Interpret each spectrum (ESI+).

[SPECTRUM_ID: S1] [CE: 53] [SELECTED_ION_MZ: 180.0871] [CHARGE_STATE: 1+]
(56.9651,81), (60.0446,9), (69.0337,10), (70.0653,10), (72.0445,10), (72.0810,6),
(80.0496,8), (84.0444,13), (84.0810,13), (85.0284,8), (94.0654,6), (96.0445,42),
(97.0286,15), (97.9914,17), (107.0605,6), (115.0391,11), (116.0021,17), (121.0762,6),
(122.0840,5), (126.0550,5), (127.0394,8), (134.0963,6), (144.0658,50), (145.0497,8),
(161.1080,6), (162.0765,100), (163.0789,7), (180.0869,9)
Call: C6H14NO5+; most likely C6H13NO5 as [M+H]+. No structure assigned. Estimated probability 0.98. RT = 1153 s.
Ranked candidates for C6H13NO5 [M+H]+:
- Glucosamine, NC1C(O)OC(CO)C(O)C1O: 0.07
- 3-amino-3-deoxy-glucopyranose, NC1C(O)C(O)OC(CO)C1O: 0.07
- 6-iminohexane-1,2,3,4,5-pentol, N=CC(O)C(O)C(O)C(O)CO: 0.07
- 2-amino-3,4,5,6-tetrahydroxyhexanal, NC(C=O)C(O)C(O)C(O)CO: 0.05
- not listed: 0.74
Fragment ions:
- 180.0869: C6H14NO5+ (precursor)
- 162.0765: C6H12NO4+ (loss of H2O)
- 145.0497: C6H9O4+ (loss of H2O + NH3)
- 144.0658: C6H10NO3+ (loss of 2 H2O)
- 127.0394: C6H7O3+ (loss of 2 H2O + NH3)
- 126.0550: C6H8NO2+ (loss of 3 H2O)
- 115.0391: C5H7O3+ (loss of CH7NO2)
- 97.0286: C5H5O2+ (loss of CH9NO3)
- 96.0445: C5H6NO+ (loss of CH8O4)
- 85.0284: C4H5O2+ (loss of C2H9NO3)
- 84.0810: C5H10N+ (loss of CH4O5)
- 84.0444: C4H6NO+ (loss of C2H8O4)
- 80.0496: C5H6N+
- 72.0810: C4H10N+
- 72.0445: C3H6NO+
- 70.0653: C4H8N+
- 69.0337: C4H5O+
- 60.0446: C2H6NO+

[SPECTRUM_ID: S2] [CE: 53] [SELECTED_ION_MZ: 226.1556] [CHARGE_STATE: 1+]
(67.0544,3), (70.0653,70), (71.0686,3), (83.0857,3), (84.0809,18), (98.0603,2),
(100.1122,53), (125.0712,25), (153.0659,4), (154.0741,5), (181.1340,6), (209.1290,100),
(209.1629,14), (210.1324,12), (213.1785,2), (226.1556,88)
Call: C11H20N3O2+; most likely C11H19N3O2 as [M+H]+. No structure assigned. Estimated probability 0.79. RT = 1156 s.
Ranked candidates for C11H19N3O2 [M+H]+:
- NCCCCC1NC(=O)C2CCCN2C1=O: 0.30
- not listed: 0.70
Fragment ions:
- 226.1556: C11H20N3O2+ (precursor)
- 209.1290: C11H17N2O2+ (loss of NH3)
- 181.1340: C10H17N2O+ (loss of CH3NO)
- 125.0712: C6H9N2O+
- 100.1122: C6H14N+
- 84.0809: C5H10N+
- 70.0653: C4H8N+

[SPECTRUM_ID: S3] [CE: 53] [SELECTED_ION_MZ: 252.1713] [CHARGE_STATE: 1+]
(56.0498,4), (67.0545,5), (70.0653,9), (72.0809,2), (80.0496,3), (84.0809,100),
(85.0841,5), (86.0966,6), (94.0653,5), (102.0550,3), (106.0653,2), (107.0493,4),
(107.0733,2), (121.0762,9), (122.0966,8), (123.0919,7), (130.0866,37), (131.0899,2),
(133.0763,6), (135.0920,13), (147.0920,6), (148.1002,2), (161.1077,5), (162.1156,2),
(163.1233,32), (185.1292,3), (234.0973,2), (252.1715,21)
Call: Ion formula probably C13H22N3O2+. Estimated probability 0.90. RT = 1149 s.
Fragment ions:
- 252.1715: C13H22N3O2+ (precursor)
- 163.1233: C10H15N2+ (loss of C3H7NO2)
- 161.1077: C10H13N2+ (loss of C3H9NO2)
- 147.0920: C9H11N2+
- 135.0920: C8H11N2+
- 133.0763: C8H9N2+
- 130.0866: C6H12NO2+
- 123.0919: C7H11N2+
- 122.0966: C8H12N+
- 121.0762: C7H9N2+
- 94.0653: C6H8N+
- 86.0966: C5H12N+
- 84.0809: C5H10N+
- 70.0653: C4H8N+
- 67.0545: C5H7+

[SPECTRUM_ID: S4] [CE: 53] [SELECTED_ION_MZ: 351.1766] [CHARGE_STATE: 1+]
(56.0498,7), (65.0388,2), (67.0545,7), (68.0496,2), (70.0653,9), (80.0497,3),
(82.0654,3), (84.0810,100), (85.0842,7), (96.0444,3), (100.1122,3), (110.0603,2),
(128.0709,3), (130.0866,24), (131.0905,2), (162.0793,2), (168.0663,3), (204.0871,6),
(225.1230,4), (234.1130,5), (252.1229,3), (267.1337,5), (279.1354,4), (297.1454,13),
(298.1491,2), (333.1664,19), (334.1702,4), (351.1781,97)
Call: C14H27N2O8+; most likely C14H26N2O8 as [M+H]+. No structure assigned. Estimated probability 0.94. RT = 1154 s.
Fragment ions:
- 351.1781: C14H27N2O8+ (precursor)
- 333.1664: C14H25N2O7+ (loss of H2O)
- 297.1454: C14H21N2O5+ (loss of 3 H2O)
- 267.1337: C13H19N2O4+ (loss of CH8O4)
- 234.1130: C13H16NO3+
- 225.1230: C11H17N2O3+
- 204.0871: C8H14NO5+
- 130.0866: C6H12NO2+
- 84.0810: C5H10N+
- 70.0653: C4H8N+
- 67.0545: C5H7+
- 56.0498: C3H6N+

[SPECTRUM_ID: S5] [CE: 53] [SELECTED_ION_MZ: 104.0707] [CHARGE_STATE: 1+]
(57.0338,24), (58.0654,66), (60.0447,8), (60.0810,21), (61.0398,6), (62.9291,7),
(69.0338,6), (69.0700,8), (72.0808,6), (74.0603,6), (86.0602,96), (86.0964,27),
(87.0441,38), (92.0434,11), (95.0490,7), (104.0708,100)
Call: C4H10NO2+; most likely C4H9NO2 as [M+H]+. No structure assigned. Estimated probability 0.85. RT = 1152 s.
Fragment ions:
- 104.0708: C4H10NO2+ (precursor)
- 87.0441: C4H7O2+ (loss of NH3)
- 86.0602: C4H8NO+ (loss of H2O)
- 74.0603: C3H8NO+ (loss of CH2O)
- 69.0338: C4H5O+ (loss of H2O + NH3)
- 60.0810: C3H10N+ (loss of CO2)
- 60.0447: C2H6NO+ (loss of C2H4O)
- 58.0654: C3H8N+ (loss of CH2O2)
- 57.0338: C3H5O+ (loss of CH5NO)

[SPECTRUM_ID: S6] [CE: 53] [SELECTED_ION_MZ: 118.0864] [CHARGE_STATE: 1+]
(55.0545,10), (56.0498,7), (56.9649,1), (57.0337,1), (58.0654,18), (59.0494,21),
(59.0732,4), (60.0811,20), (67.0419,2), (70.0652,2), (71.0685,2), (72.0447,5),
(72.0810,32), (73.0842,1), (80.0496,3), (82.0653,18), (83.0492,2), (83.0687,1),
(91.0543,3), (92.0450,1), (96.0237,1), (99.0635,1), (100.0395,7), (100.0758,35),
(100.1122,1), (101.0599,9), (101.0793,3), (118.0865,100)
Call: Ion formula C5H12NO2+; adduct and structure open. Estimated probability 1.00. RT = 1148 s.
Fragment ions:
- 118.0865: C5H12NO2+ (precursor)
- 101.0599: C5H9O2+ (loss of NH3)
- 100.0758: C5H10NO+ (loss of H2O)
- 83.0492: C5H7O+ (loss of H2O + NH3)
- 82.0653: C5H8N+ (loss of 2 H2O)
- 72.0810: C4H10N+ (loss of CH2O2)
- 72.0447: C3H6NO+ (loss of C2H6O)
- 70.0652: C4H8N+ (loss of CH4O2)
- 60.0811: C3H10N+ (loss of C2H2O2)
- 59.0494: C3H7O+ (loss of C2H5NO)
- 58.0654: C3H8N+ (loss of C2H4O2)
- 56.0498: C3H6N+ (loss of C2H6O2)
- 55.0545: C4H7+ (loss of CH5NO2)

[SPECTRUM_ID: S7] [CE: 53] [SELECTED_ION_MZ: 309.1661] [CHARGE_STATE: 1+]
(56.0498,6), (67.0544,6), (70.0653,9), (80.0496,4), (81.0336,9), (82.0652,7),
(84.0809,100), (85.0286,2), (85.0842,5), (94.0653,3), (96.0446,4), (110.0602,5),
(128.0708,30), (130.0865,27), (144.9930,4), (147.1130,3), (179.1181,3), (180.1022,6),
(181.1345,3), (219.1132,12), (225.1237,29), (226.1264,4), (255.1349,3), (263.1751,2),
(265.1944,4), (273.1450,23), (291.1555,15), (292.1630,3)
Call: Formula C12H24N2O7, ion [M+H]+. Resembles fructosyl-lysine (NC(CCCCNCC(=O)C(O)C(O)C(O)CO)C(=O)O) but not peak for peak; possibly an isomer. RT = 1157 s.
Fragment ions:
- 291.1555: C12H23N2O6+ (loss of H2O)
- 273.1450: C12H21N2O5+ (loss of 2 H2O)
- 255.1349: C12H19N2O4+ (loss of 3 H2O)
- 225.1237: C11H17N2O3+ (loss of CH8O4)
- 180.1022: C10H14NO2+
- 147.1130: C6H15N2O2+
- 130.0865: C6H12NO2+
- 128.0708: C6H10NO2+
- 110.0602: C6H8NO+
- 96.0446: C5H6NO+
- 85.0286: C4H5O2+
- 84.0809: C5H10N+
- 82.0652: C5H8N+
- 81.0336: C5H5O+
- 80.0496: C5H6N+

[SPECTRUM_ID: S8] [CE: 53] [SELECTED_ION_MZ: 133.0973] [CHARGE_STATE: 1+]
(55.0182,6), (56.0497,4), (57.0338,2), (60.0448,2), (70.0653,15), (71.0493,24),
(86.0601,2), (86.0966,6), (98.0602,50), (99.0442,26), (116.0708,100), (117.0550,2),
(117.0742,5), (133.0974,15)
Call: Ion formula C5H13N2O2+; adduct and structure open. Estimated probability 1.00. RT = 1155 s.
Ranked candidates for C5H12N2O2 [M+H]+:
- 4-amino-5-hydroxypentanamide, NC(=O)CCC(N)CO: 0.18
- 5-amino-4-hydroxypentanamide, NCC(O)CCC(N)=O: 0.04
- not listed: 0.78
Fragment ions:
- 133.0974: C5H13N2O2+ (precursor)
- 116.0708: C5H10NO2+ (loss of NH3)
- 98.0602: C5H8NO+ (loss of H2O + NH3)
- 71.0493: C4H7O+ (loss of CH6N2O)
- 70.0653: C4H8N+ (loss of CH5NO2)
- 56.0497: C3H6N+ (loss of C2H7NO2)
- 55.0182: C3H3O+ (loss of C2H10N2O)

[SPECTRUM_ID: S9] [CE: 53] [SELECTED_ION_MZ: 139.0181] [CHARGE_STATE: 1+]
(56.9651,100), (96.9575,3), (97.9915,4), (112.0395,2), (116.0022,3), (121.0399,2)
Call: Unassigned. RT = 1155 s

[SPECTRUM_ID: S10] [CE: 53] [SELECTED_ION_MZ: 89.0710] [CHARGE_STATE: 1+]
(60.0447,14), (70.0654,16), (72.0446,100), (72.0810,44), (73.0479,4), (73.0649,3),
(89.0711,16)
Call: C3H9N2O+; most likely C3H8N2O as [M+H]+. No structure assigned. Estimated probability 0.95. RT = 1156 s.
Ranked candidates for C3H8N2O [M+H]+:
- beta-alaninamide, NCCC(N)=O: 0.29
- 1,1-Dimethylurea, CN(C)C(N)=O: 0.08
- not listed: 0.63
Fragment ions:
- 89.0711: C3H9N2O+ (precursor)
- 72.0446: C3H6NO+ (loss of NH3)
- 60.0447: C2H6NO+ (loss of CH3N)

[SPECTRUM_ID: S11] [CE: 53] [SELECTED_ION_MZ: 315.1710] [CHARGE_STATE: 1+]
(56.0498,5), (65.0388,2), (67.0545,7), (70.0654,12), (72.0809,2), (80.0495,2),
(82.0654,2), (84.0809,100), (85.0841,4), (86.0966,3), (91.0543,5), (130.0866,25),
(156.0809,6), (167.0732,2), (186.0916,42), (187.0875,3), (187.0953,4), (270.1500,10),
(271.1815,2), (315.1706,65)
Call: Ion formula C18H23N2O3+; adduct and structure open. Estimated probability 0.98. RT = 1154 s.
Fragment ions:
- 315.1706: C18H23N2O3+ (precursor)
- 270.1500: C17H20NO2+ (loss of CH3NO)
- 186.0916: C12H12NO+
- 156.0809: C11H10N+
- 130.0866: C6H12NO2+
- 91.0543: C7H7+
- 84.0809: C5H10N+
- 70.0654: C4H8N+
- 67.0545: C5H7+
- 56.0498: C3H6N+

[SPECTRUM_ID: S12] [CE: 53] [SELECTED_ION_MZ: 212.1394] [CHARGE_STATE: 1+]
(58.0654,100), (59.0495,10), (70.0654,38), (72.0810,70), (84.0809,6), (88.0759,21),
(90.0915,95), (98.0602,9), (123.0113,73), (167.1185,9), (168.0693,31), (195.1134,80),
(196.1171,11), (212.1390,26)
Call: Ion formula C10H18N3O2+; adduct and structure open. Estimated probability 0.94. RT = 1153 s.
Ranked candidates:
- NCCCC1NC(=O)C2CCCN2C1=O as [M+H]+: 0.07
- O=C1C2CCCN2C(=O)C2CCCN12 as [M+NH4]+: 0.05
- not listed: 0.88
Fragment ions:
- 212.1390: C10H18N3O2+ (precursor)
- 195.1134: C10H15N2O2+ (loss of NH3)
- 167.1185: C9H15N2O+ (loss of CH3NO)
- 98.0602: C5H8NO+
- 90.0915: C4H12NO+
- 88.0759: C4H10NO+
- 84.0809: C5H10N+
- 72.0810: C4H10N+
- 70.0654: C4H8N+
- 59.0495: C3H7O+
- 58.0654: C3H8N+

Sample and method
Study organism: Mus musculus
Mass spectrometer: Thermo Q Exactive Orbitrap
Sample metadata: material: Feces; chromatography: HILIC; Merck SeQuant ZIC-pHILIC (150 x 2.1mm,5um)
Dataset: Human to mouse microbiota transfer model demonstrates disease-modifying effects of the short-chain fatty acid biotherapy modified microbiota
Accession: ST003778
